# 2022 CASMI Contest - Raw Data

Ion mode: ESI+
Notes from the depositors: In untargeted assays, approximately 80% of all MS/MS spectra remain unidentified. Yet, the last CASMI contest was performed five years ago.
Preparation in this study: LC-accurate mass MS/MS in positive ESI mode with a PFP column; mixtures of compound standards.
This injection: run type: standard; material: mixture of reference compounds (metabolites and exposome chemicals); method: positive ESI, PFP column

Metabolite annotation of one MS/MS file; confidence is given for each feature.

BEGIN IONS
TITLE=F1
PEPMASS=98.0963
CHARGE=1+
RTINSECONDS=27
55.0545 12
56.0497 999 C3H6N+
56.9650 75
72.9374 25
77.9987 162
79.0541 35
81.0702 22
87.0040 421
90.9476 21
96.0092 25
98.0963 252 precursor
END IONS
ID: Composition C6H12N+; not identified further. Class: Organonitrogen compounds. May be an in-source fragment. (p = 1.00)

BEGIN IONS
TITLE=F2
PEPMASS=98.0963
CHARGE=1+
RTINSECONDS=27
55.0545 14
56.0497 999 C3H6N+
56.9650 27
72.9371 22
77.9986 58
79.0542 36
81.0698 18
87.0040 141
90.9477 19
98.0963 170 precursor
END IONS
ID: Composition C6H12N+; not identified further. May be an in-source fragment. (p = 1.00)

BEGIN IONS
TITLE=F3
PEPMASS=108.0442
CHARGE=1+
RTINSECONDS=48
80.0494 908 C5H6N+
96.0441 21
108.0442 999 precursor
END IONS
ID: Likely formula C6H5NO ([M+H]+, ion C6H6NO+). (p = 0.97).
Structure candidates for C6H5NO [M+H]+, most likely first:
- 21% Pyridine-3-carbaldehyde, O=Cc1cccnc1
- 9% Pyridine-2-carbaldehyde, O=Cc1ccccn1
- 70% not listed
